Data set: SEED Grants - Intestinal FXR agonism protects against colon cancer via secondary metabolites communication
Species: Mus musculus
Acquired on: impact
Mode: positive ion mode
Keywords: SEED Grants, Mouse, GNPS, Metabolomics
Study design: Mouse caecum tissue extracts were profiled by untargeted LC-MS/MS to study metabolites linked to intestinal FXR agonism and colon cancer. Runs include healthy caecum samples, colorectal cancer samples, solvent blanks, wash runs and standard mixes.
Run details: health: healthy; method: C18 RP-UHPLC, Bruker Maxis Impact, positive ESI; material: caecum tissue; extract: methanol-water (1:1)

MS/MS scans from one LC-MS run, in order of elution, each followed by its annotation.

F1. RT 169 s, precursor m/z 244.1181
82.0644 = 73 [C5H8N+], 95.0831 = 96, 96.0459 = 116, 110.0649 = 79, 110.0967 = 81 [C7H12N+], 117.0739 = 78
119.0494 = 76 [C8H7O+], 124.0751 = 101 [C7H10NO+], 125.0778 = 80, 128.0704 = 142 [C6H10NO2+], 134.0965 = 469 [C9H12N+], 138.0910 = 1000 [C8H12NO+]
146.0611 = 72, 152.0705 = 104 [C8H10NO2+], 152.1089 = 227, 156.0833 = 80, 180.1012 = 414 [C10H14NO2+], 181.1062 = 191
198.1125 = 124 [C10H16NO3+], 199.1460 = 77, 227.1886 = 73, 228.1119 = 86
Annotation: Ion formula C11H18NO5+; adduct and structure open.

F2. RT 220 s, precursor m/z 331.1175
107.0505 = 243, 145.0640 = 219 [C10H9O+], 149.0598 = 209 [C9H9O2+], 173.0580 = 169, 179.0860 = 153 [C14H11+], 197.0943 = 109
203.0850 = 118 [C16H11+], 207.0806 = 244 [C15H11O+], 210.0640 = 156, 219.0830 = 112, 221.0984 = 330, 222.0987 = 118
225.0906 = 906 [C15H13O2+], 226.0954 = 172, 231.0836 = 173, 239.1035 = 91, 249.0910 = 887 [C17H13O2+], 250.0942 = 257
267.1006 = 1000 [C17H15O3+], 268.1035 = 254, 277.0853 = 285 [C18H13O3+], 295.0952 = 293 [C18H15O4+]
Annotation: Ion C18H19O6+, likely [M+H]+ of C18H18O6; structure open.

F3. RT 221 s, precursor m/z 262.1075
91.0547 = 501 [C7H7+], 103.0532 = 130 [C8H7+], 115.0524 = 75, 117.0686 = 99 [C9H9+], 129.0711 = 86, 130.0644 = 79 [C9H8N+]
132.0812 = 80 [C9H10N+], 138.0527 = 123, 143.0839 = 160, 144.0835 = 94, 146.0945 = 80, 154.0643 = 70 [C11H8N+]
155.0753 = 129, 156.0800 = 469 [C11H10N+], 170.0952 = 299 [C12H12N+], 172.0766 = 486, 173.0837 = 447 [C11H11NO+•], 174.0910 = 321 [C11H12NO+]
180.0786 = 74, 198.0889 = 275 [C10H14O4+•], 216.1024 = 1000 [C13H14NO2+], 217.1058 = 139
Annotation: Ion C14H16NO4+, likely [M+H]+ of C14H15NO4; structure open.

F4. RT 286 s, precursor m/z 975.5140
141.0173 = 189 [C6H5O4+], 145.0493 = 167 [C6H9O4+], 149.1307 = 76, 159.0300 = 94, 163.0566 = 166, 189.1620 = 108
191.1799 = 59 [C14H23+], 193.1616 = 69, 201.1669 = 70, 203.1813 = 106, 263.1999 = 107 [C17H27O2+], 291.2344 = 59
331.2608 = 133, 381.3163 = 82, 421.3461 = 276 [C30H45O+], 422.3505 = 99, 439.3571 = 704 [C30H47O2+], 440.3556 = 247
441.3644 = 113, 457.3674 = 1000 [C30H49O3+], 458.3735 = 275, 615.3936 = 103 [C29H59O13+]
Annotation: Ion C48H79O20+, likely [M+H]+ of C48H78O20; structure open.

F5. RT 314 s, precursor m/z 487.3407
119.0862 = 312 [C9H11+], 131.0825 = 284, 145.0996 = 510, 149.0945 = 390, 149.1315 = 363 [C11H17+], 159.1158 = 612 [C12H15+]
161.1321 = 681 [C12H17+], 171.1177 = 292, 173.1320 = 1000 [C13H17+], 175.1476 = 756 [C13H19+], 185.1332 = 466, 187.1476 = 660 [C14H19+]
189.1272 = 299 [C13H17O+], 189.1629 = 328 [C14H21+], 191.1433 = 448 [C13H19O+], 193.1589 = 381 [C13H21O+], 201.1636 = 302 [C15H21+], 203.1422 = 315 [C14H19O+]
205.1563 = 343, 233.1524 = 424 [C15H21O2+], 407.2936 = 285 [C28H39O2+], 425.2998 = 319
Annotation: Ion formula C30H47O5+; adduct and structure open. Likely class: Prenol lipids.

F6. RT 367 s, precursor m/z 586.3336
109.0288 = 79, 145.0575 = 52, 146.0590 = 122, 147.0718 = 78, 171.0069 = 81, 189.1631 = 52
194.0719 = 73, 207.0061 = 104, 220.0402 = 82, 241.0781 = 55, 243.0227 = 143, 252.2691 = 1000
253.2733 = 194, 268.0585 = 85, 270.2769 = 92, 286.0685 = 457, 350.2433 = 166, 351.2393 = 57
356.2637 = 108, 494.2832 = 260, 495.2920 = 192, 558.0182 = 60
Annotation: No confident match or formula.

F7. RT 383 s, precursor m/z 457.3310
121.1007 = 498 [C9H13+], 133.0995 = 348, 135.1163 = 359 [C10H15+], 145.1010 = 416 [C11H13+], 147.1166 = 376 [C11H15+], 149.0963 = 1000 [C10H13O+]
159.1172 = 441 [C12H15+], 161.1313 = 429 [C12H17+], 173.1325 = 360 [C13H17+], 175.1474 = 777 [C13H19+], 177.1637 = 373 [C13H21+], 185.1317 = 734 [C14H17+]
187.1476 = 751 [C14H19+], 189.1628 = 779 [C14H21+], 193.1587 = 376 [C13H21O+], 199.1477 = 399, 201.1638 = 370 [C15H21+], 203.1807 = 342
217.1591 = 361 [C15H21O+], 231.1367 = 479, 233.1542 = 419, 439.3219 = 436
Annotation: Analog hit: Betulonic acid | C=C(C)C1CCC2(C(=O)O)CCC3(C)C(CCC4C5(C)CCC(=O)C(C)(C)C5CCC43C)C12 | [M+H]+ | delta +1.9793 | +O -CH2. So [M+H]+ of C29H44O4. The link is tentative.

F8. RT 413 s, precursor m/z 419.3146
109.1014 = 105 [C8H13+], 119.0853 = 168 [C9H11+], 131.0839 = 144, 145.0997 = 363, 147.1167 = 222 [C11H15+], 149.1337 = 185
150.1353 = 94, 161.1325 = 144 [C12H17+], 173.1332 = 138, 199.1472 = 404 [C15H19+], 201.1627 = 224 [C15H21+], 213.1636 = 150 [C16H21+]
215.1774 = 238, 227.1773 = 142, 245.1536 = 163 [C16H21O2+], 253.1942 = 85, 309.2563 = 1000 [C23H33+], 310.2631 = 227
319.2422 = 105 [C24H31+], 337.2483 = 167, 355.2612 = 226 [C24H35O2+], 373.2777 = 113
Annotation: Ion C26H43O4+, likely [M+H]+ of C26H42O4; structure open.
Candidates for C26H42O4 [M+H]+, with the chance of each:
  CCOC(=O)CCC(C)C1CCC2C3CCC4CC(O)CCC4(C)C3CC(=O)C12C (in silico) 12%
  COC(=O)CCC(C)C1CCC2C3CCC4CC(OC)CCC4(C)C3CC(=O)C12C 4%
  none of these 84%

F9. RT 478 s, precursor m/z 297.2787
77.0394 = 116 [C6H5+], 81.0708 = 182, 91.0557 = 245, 93.0705 = 958 [C7H9+], 95.0850 = 720 [C7H11+], 97.0643 = 521 [C6H9O+]
97.1012 = 242 [C7H13+], 107.0854 = 988 [C8H11+], 108.0887 = 222, 109.1032 = 293, 111.0808 = 520 [C7H11O+], 111.1164 = 138 [C8H15+]
121.1012 = 1000 [C9H13+], 125.0969 = 176, 135.1163 = 829 [C10H15+], 139.1107 = 204 [C9H15O+], 149.1311 = 527, 163.1489 = 169
177.1635 = 125, 191.1776 = 167, 247.2418 = 411 [C18H31+], 265.2514 = 291 [C18H33O+]
Annotation: Lipid FA 18:1 methyl ester (C19H36O2, [M+H]+); chains and positions are not fixed.

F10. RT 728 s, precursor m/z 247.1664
83.0598 = 127 [C4H7N2+], 121.0922 = 48, 122.0704 = 49 [C6H8N3+], 124.0867 = 1000 [C6H10N3+], 125.0915 = 110, 145.0784 = 60
148.0906 = 252, 163.1004 = 91, 164.0897 = 57, 164.9920 = 77, 165.0848 = 53, 186.1006 = 63
187.0963 = 74, 188.1187 = 83 [C11H14N3+], 189.1384 = 85, 190.1061 = 57, 190.1300 = 56, 204.1264 = 50
205.1355 = 64, 206.1416 = 51, 229.1038 = 50, 230.1445 = 57
Annotation: Ion formula C12H19N6+; adduct and structure open.
